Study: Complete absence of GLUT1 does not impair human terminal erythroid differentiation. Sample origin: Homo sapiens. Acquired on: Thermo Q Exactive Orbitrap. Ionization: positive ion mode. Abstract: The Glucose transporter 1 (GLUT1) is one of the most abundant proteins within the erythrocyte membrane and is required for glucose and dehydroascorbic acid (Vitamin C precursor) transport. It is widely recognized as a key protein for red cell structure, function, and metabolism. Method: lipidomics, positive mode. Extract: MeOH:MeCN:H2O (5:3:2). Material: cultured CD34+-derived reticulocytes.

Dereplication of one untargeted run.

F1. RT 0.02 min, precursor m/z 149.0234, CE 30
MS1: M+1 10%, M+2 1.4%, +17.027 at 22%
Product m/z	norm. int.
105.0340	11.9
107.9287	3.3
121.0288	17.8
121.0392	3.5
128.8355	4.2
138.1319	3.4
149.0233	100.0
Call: The ion is C8H5O3+. Confidence 0.99.

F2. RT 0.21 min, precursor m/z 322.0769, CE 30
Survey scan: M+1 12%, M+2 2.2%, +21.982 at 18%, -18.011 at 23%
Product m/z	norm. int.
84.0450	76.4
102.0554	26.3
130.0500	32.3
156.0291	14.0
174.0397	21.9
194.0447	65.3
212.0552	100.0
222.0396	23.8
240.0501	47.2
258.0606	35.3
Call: Ion C11H16NO10+, likely [M+H]+ of C11H15NO10; structure open. Likely class: Carboxylic acids and derivatives. Confidence 1.00.
Chance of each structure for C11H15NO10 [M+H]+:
  O=C(O)CCC(NC(=O)CC(O)(CC(=O)O)C(=O)O)C(=O)O, p=0.30
  O=C(O)CCC(NC(=O)C(O)(CC(=O)O)CC(=O)O)C(=O)O, p=0.23
  NC(CCC(=O)O)C(=O)OC(CC(=O)O)(CC(=O)O)C(=O)O, p=0.05
  other, p=0.42

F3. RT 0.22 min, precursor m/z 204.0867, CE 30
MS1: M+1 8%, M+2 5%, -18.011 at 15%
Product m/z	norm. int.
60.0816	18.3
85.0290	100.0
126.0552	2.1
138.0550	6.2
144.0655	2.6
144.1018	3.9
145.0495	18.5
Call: The ion is C8H14NO5+. Confidence 0.92.

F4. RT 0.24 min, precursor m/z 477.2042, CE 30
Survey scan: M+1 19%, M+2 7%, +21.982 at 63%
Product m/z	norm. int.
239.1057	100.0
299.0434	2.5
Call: The ion is C16H37N4O8S2+. Likely class: Diazinanes. Confidence 0.95.

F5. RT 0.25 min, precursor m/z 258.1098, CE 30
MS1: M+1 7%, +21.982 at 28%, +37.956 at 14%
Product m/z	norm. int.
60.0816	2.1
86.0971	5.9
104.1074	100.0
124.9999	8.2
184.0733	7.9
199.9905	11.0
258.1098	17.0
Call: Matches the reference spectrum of Glycero-3-phosphocholine. Formula C8H21NO6P, ion [M]+, structure C[N+](C)(C)CCOP(=O)(O)OCC(O)CO.

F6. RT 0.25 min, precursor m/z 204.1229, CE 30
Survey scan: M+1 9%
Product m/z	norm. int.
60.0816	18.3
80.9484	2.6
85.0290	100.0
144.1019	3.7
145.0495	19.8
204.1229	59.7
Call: The ion is C9H18NO4+. Confidence 1.00.

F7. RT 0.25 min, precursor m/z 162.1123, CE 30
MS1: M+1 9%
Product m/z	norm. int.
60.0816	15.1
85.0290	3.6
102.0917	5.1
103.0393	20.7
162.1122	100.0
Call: The ion is C7H16NO3+. Confidence 1.00.

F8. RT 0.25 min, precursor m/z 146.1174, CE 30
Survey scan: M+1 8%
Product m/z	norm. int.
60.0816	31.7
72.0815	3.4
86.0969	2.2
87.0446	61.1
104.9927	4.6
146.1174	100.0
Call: The ion is C7H16NO2+. Confidence 1.00.

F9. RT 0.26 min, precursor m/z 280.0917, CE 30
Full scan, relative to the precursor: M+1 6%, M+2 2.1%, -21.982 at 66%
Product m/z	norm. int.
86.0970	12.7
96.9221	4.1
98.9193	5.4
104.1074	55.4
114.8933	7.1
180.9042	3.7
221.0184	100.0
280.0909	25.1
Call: Best structure, with high confidence: Glycero-3-phosphocholine, C[N+](C)(C)CCOP(=O)([O-])OCC(O)CO (C8H20NO6P, [M+Na]+). Likely class: Glycerophospholipids. Confidence 0.97.
Chance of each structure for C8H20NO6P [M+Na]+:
  Glycero-3-phosphocholine, C[N+](C)(C)CCOP(=O)([O-])OCC(O)CO, p=0.97
  other, p=0.03

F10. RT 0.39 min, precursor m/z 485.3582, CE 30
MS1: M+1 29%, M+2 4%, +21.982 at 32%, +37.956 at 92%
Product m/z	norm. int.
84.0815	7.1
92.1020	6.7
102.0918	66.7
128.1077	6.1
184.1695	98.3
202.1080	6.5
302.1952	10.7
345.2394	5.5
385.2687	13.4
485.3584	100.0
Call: Ion C26H49N2O6+, likely [M+H]+ of C26H48N2O6; structure open. Likely class: Piperidines. Confidence 0.98.
Chance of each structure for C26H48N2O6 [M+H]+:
  CC1(C)CC(OC(=O)CCC(=O)OC2CC(C)(C)N(CCO)C(C)(C)C2)CC(C)(C)N1CCO, p=0.49
  CCON1C(C)(C)CC(OC(=O)CCC(=O)OC2CC(C)(C)N(OCC)C(C)(C)C2)CC1(C)C, p=0.05
  other, p=0.46

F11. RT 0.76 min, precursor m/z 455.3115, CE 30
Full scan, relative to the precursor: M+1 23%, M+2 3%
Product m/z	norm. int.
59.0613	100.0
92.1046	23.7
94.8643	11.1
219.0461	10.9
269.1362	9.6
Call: The ion is C24H43N2O6+. This ion alone may not settle the call. Confidence 0.91.

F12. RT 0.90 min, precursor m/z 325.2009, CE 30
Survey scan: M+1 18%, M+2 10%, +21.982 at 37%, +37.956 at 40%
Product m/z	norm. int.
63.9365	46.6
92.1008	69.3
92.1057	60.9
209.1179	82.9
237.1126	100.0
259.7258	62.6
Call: No annotation.

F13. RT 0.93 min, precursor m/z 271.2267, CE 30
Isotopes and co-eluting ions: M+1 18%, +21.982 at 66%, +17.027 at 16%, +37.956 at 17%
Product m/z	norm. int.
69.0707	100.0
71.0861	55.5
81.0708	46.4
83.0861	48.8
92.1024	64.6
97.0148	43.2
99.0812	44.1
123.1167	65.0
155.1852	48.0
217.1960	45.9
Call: The ion is C16H31O3+. Confidence 0.92.

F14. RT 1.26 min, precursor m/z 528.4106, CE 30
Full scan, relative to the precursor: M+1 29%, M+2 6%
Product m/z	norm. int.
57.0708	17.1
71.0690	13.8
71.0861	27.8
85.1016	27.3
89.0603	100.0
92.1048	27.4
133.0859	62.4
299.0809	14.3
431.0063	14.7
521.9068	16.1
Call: Ion C26H58NO9+, likely [M+NH4]+ of C26H54O9; structure open. Likely class: Organooxygen compounds. Confidence 0.93.
Chance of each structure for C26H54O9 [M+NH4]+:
  CCCCCCCCCCOCCOCCOCCOCCOCCOCCOCCOCCO, p=0.51
  other, p=0.49

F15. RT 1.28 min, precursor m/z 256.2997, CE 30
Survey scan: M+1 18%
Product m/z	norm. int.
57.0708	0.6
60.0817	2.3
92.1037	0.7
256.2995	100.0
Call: The ion is C17H38N+. Likely class: Organonitrogen compounds. Confidence 1.00.

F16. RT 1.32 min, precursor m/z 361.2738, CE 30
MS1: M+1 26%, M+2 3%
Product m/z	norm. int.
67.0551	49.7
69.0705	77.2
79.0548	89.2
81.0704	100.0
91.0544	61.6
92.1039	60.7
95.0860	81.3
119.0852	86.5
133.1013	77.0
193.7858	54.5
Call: Ion C23H37O3+, likely [M+H]+ of C23H36O3; structure open. Confidence 0.91.
Chance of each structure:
  Drostanolone propionate, CCC(=O)OC1CCC2C3CCC4CC(=O)C(C)CC4(C)C3CCC12C as [M+H]+, p=0.41
  O-Arachidonoyl Glycidol, CCCCCC=CCC=CCC=CCC=CCCCC(=O)OCC1CO1 as [M+H]+, p=0.08
  C=CCCCCC=CC#CCCCCCCCCC1CC(CO)OC1=O as [M+H]+, p=0.07
  Meteneprost, C=C1CC(O)C(C=CC(O)C(C)(C)CCCC)C1CC=CCCCC(=O)O as [M+H-H2O]+, p=0.06
  propanoyl (5Z,8Z,11Z,14Z)-icosa-5,8,11,14-tetraenoate, CCCCCC=CCC=CCC=CCC=CCCCC(=O)OC(=O)CC as [M+H]+, p=0.03
  other, p=0.35

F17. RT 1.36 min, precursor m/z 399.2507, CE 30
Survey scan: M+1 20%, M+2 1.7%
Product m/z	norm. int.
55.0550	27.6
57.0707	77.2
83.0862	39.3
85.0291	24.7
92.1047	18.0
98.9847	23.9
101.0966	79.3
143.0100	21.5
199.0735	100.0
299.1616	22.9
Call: Best structure, with high confidence: Tri(butoxyethyl)phosphate, CCCCOCCOP(=O)(OCCOCCCC)OCCOCCCC (C18H39O7P, [M+H]+). Confidence 0.94.
Chance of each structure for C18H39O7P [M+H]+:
  Tri(butoxyethyl)phosphate, CCCCOCCOP(=O)(OCCOCCCC)OCCOCCCC, p=0.94
  other, p=0.06

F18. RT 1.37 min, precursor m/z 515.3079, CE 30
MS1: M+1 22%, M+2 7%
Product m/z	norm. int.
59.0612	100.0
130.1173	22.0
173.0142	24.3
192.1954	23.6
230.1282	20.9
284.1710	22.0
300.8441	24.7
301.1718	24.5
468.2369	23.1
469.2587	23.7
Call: Not annotated.

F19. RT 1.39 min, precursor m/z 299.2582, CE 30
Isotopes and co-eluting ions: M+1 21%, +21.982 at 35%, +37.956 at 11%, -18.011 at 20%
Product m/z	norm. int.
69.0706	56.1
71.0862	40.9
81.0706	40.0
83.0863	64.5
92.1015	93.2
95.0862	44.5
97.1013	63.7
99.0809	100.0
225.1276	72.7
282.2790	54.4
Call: The ion is C18H35O3+. Confidence 1.00.
Chance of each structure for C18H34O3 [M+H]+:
  FA 18:1+1O, CCCCCCCCC1OC1CCCCCCCC(=O)O, p=0.22
  13-oxo-octadecanoic acid, CCCCCC(=O)CCCCCCCCCCCC(=O)O, p=0.05
  other, p=0.73

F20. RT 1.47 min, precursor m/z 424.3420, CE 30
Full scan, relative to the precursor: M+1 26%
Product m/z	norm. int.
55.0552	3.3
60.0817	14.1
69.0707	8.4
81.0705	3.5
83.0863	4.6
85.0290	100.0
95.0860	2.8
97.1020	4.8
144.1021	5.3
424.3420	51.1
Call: The ion is C25H46NO4+. Likely class: Fatty Acyls. Confidence 1.00.

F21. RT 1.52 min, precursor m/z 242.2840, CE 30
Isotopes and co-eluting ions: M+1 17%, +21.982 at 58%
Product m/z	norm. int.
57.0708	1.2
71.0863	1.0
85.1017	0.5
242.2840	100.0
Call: The ion is C16H36N+. Likely class: Organonitrogen compounds. Confidence 1.00.

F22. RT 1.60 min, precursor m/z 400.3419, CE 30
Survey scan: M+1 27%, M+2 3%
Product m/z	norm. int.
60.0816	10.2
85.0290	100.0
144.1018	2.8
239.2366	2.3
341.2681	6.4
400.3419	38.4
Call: The ion is C23H46NO4+. Likely class: Fatty Acyls. Confidence 1.00.

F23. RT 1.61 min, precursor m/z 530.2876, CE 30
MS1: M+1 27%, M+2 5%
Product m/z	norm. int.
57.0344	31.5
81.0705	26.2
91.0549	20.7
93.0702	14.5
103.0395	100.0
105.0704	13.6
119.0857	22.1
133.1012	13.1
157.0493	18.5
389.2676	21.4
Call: The ion is C26H45NO8P+. Likely class: Glycerophospholipids. Confidence 0.92.

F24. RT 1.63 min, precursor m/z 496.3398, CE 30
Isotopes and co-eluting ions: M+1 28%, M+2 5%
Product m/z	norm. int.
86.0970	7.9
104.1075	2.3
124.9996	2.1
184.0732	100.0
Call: Fragments are those of a lysophosphatidylcholine. Mass fits LPC 16:0, C24H50NO7P, as [M+H]+.

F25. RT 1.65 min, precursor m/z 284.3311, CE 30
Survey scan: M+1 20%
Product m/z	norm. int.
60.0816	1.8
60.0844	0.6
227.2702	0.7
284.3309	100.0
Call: The ion is C19H42N+. Confidence 1.00.

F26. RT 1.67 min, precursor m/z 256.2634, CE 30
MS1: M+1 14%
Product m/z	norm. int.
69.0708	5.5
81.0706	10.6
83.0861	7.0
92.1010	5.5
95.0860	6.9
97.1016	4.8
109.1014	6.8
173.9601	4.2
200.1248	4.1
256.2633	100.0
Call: The ion is C16H34NO+. Confidence 0.98.

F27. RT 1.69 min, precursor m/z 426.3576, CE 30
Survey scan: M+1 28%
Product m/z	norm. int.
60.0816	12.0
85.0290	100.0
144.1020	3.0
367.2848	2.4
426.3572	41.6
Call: The ion is C25H48NO4+. Confidence 1.00.

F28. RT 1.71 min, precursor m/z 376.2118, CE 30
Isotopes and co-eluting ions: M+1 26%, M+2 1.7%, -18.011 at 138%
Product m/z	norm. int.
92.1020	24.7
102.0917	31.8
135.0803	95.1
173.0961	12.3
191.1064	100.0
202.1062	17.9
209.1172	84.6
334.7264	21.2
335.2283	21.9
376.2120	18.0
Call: The ion is C21H30NO5+. Likely class: Benzene and substituted derivatives. Confidence 1.00.

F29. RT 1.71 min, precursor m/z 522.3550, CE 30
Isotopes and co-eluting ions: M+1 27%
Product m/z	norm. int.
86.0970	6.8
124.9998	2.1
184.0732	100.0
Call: The ion is C26H53NO7P+. Likely class: Glycerophospholipids. Confidence 1.00.

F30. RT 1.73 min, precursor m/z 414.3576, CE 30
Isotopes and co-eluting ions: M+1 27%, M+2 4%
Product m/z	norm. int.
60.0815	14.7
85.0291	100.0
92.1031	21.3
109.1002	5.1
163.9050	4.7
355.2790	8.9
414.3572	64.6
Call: The ion is C24H48NO4+. Confidence 1.00.

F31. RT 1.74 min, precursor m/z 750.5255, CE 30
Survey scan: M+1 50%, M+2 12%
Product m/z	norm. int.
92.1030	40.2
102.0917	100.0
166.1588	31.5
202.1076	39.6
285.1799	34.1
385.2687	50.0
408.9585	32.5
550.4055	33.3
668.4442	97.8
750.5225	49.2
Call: Unassigned.

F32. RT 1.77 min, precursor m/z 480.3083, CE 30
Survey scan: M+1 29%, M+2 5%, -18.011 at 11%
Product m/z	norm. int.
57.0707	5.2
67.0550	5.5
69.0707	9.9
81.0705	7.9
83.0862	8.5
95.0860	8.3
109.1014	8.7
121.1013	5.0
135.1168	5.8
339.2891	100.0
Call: lysophosphatidylethanolamine; LPE 18:1; C23H46NO7P; [M+H]+.

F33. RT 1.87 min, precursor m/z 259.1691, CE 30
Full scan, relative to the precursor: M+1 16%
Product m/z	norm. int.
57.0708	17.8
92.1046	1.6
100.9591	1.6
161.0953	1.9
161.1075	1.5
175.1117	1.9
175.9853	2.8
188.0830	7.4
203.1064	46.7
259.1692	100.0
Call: The ion is C17H23O2+. Confidence 0.99.

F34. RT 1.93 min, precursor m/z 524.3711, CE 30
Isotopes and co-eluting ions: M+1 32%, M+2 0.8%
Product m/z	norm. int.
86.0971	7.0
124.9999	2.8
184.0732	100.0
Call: The ion is C26H55NO7P+. Likely class: Glycerophospholipids. Confidence 1.00.

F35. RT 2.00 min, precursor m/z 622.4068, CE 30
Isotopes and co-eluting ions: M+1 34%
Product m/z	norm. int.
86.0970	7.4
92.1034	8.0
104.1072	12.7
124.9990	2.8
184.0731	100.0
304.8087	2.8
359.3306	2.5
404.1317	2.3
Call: Ion C31H61NO9P+, likely [M]+ of C31H61NO9P; structure open. Likely class: Glycerophospholipids. Confidence 0.93.

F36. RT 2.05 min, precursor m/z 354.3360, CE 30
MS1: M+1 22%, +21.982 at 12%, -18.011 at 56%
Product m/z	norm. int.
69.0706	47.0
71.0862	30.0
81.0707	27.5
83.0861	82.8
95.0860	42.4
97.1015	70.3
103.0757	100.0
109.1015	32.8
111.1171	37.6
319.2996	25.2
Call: The ion is C22H44NO2+. Confidence 0.99.

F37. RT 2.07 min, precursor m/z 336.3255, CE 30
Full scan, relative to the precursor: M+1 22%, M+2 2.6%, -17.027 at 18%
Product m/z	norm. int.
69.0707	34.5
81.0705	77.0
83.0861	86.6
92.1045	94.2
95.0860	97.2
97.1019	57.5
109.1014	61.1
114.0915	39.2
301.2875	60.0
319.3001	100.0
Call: The ion is C22H42NO+. Confidence 0.96.

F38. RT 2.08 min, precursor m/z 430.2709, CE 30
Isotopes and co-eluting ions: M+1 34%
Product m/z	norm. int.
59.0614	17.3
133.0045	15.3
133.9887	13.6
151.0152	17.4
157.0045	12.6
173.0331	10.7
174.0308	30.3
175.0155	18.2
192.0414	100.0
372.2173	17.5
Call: No annotation.
